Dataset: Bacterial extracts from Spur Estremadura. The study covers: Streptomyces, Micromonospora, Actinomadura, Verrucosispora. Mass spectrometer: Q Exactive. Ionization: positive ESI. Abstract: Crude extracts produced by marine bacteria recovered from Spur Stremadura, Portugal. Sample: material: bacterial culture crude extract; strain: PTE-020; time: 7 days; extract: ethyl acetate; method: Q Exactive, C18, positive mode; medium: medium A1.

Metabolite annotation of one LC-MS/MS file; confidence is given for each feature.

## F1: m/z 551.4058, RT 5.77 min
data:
- [84.0813, 393]
- [86.0969, 73]
- [100.0760, 42, "C5H10NO+"]
- [102.0917, 215]
- [119.1180, 43]
- [144.1017, 55]
- [161.1283, 538, "C7H17N2O2+"]
- [199.1478, 44, "C15H19+"]
- [209.1323, 70, "C16H17+"]
- [213.1635, 70, "C16H21+"]
- [227.1433, 50, "C16H19O+"]
- [227.1784, 50, "C17H23+"]
- [243.1703, 118, "C12H23N2O3+"]
- [319.2416, 124]
- [337.2521, 270]
- [362.2690, 51]
- [437.3524, 47]
- [455.3629, 241]
- [473.3729, 45]
- [497.3734, 999, "C31H49N2O3+ (loss of 3 H2O)"]
- [515.3840, 475, "C31H51N2O4+ (loss of 2 H2O)"]
- [533.3944, 287, "C31H53N2O5+ (loss of H2O)"]
- [551.4053, 191, "precursor"]
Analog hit: a known compound | CC(CCC(=O)OCC(C)(C)N)C1CCC2C3C(O)CC4CC(O)CCC4(C)C3CC(O)C12C | [M+H]+ | delta +71.0371 | +C3H5NO. Likely C31H54N2O6, observed as [M+H]+. The scaffold is a hypothesis.

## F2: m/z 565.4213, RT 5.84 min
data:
- [84.0813, 518, "C5H10N+"]
- [86.0969, 116, "C5H12N+"]
- [100.0759, 44, "C5H10NO+"]
- [102.0916, 241, "C5H12NO+"]
- [119.1180, 90, "C5H15N2O+"]
- [175.1439, 268, "C8H19N2O2+"]
- [199.1469, 47]
- [209.1328, 74, "C16H17+"]
- [213.1631, 75, "C16H21+"]
- [227.1438, 42, "C16H19O+"]
- [227.1789, 47, "C17H23+"]
- [257.1858, 77, "C13H25N2O3+"]
- [319.2418, 117]
- [337.2519, 231]
- [437.3533, 73, "C29H45N2O+ (loss of C3H12O5)"]
- [455.3628, 420, "C29H47N2O2+ (loss of C3H10O4)"]
- [511.3892, 999, "C32H51N2O3+ (loss of 3 H2O)"]
- [529.3998, 382, "C32H53N2O4+ (loss of 2 H2O)"]
- [547.4105, 157, "C32H55N2O5+ (loss of H2O)"]
- [565.4265, 165, "precursor"]
C32H57N2O6+; most likely C32H56N2O6 as [M+H]+. No structure assigned. Likely class: Steroids and steroid derivatives. Confidence 0.86.
Chance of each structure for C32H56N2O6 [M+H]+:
  CCC(=O)N(O)CCCCCNC(=O)CCC(C)C1CCC2C3C(O)CC4CC(O)CCC4(C)C3CC(O)C12C (in silico) 15%
  none of these 85%

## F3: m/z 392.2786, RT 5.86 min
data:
- [87.0445, 107, "C4H7O2+"]
- [105.0702, 77, "C8H9+"]
- [107.0856, 32, "C8H11+"]
- [119.0857, 53, "C9H11+"]
- [133.0648, 34, "C9H9O+"]
- [133.1011, 52, "C10H13+"]
- [146.0811, 47, "C6H12NO3+"]
- [147.0803, 248, "C10H11O+"]
- [147.1168, 39, "C11H15+"]
- [151.0755, 33, "C9H11O2+"]
- [161.0959, 644, "C11H13O+"]
- [161.1321, 53, "C12H17+"]
- [163.1121, 31, "C11H15O+"]
- [165.0911, 42, "C10H13O2+"]
- [171.1167, 26, "C13H15+"]
- [175.1116, 355, "C12H15O+"]
- [189.1271, 208, "C13H17O+"]
- [203.1431, 64, "C14H19O+ (loss of C9H19NO3)"]
- [227.1800, 27, "C17H23+ (loss of C6H15NO4)"]
- [245.1898, 138, "C17H25O+ (loss of C6H13NO3)"]
- [306.2425, 28, "C19H32NO2+ (loss of C4H6O2)"]
- [332.2569, 51, "C21H34NO2+ (loss of C2H4O2)"]
- [392.2792, 999, "precursor"]
Level 4: C23H38NO4+.

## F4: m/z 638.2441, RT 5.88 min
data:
- [87.0445, 999, "C4H7O2+"]
- [89.0601, 161, "C4H9O2+"]
- [131.0702, 178, "C6H11O3+"]
- [149.0232, 521, "C8H5O3+"]
- [193.0493, 155, "C10H9O4+"]
- [237.0753, 54, "C12H13O5+"]
- [279.0859, 45, "C14H15O6+"]
- [281.1015, 68, "C14H17O6+"]
- [323.1120, 160, "C16H19O7+"]
- [473.1437, 100, "C24H25O10+ (loss of C6H15NO4)"]
C30H40NO14+; most likely C30H36O14 as [M+NH4]+. No structure assigned. Confidence 0.90.
Chance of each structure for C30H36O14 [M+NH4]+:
  CC(=O)OCCOCCOC(=O)c1ccccc1C(=O)OCCOCCOC(=O)c1ccccc1C(=O)OCCOCCO (in silico) 15%
  none of these 85%

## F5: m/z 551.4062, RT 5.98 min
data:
- [84.0813, 449, "C5H10N+"]
- [86.0969, 81, "C5H12N+"]
- [87.0445, 195, "C4H7O2+"]
- [102.0917, 181, "C5H12NO+"]
- [119.1179, 41, "C5H15N2O+"]
- [161.1283, 495, "C7H17N2O2+"]
- [193.0493, 201, "C10H9O4+"]
- [194.0527, 135]
- [199.1475, 43, "C15H19+"]
- [209.1322, 78, "C16H17+"]
- [213.1636, 70, "C16H21+"]
- [227.1437, 57, "C16H19O+"]
- [227.1783, 46, "C17H23+"]
- [241.1941, 42, "C18H25+"]
- [243.1704, 100, "C12H23N2O3+"]
- [319.2417, 119]
- [337.2521, 223]
- [362.2692, 47, "C22H36NO3+ (loss of C9H19NO3)"]
- [455.3627, 223, "C29H47N2O2+ (loss of C2H8O4)"]
- [497.3735, 999, "C31H49N2O3+ (loss of 3 H2O)"]
- [515.3840, 350, "C31H51N2O4+ (loss of 2 H2O)"]
- [533.3941, 186, "C31H53N2O5+ (loss of H2O)"]
- [551.4063, 179, "precursor"]
C31H55N2O6+; most likely C31H54N2O6 as [M+H]+. No structure assigned. Likely class: Steroids and steroid derivatives. Confidence 0.85.
Chance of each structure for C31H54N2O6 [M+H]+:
  Murecholamide, CC(=O)N(O)CCCCCNC(=O)CCC(C)C1CCC2C3C(O)CC4CC(O)CCC4(C)C3CC(O)C12C 44%
  none of these 56%
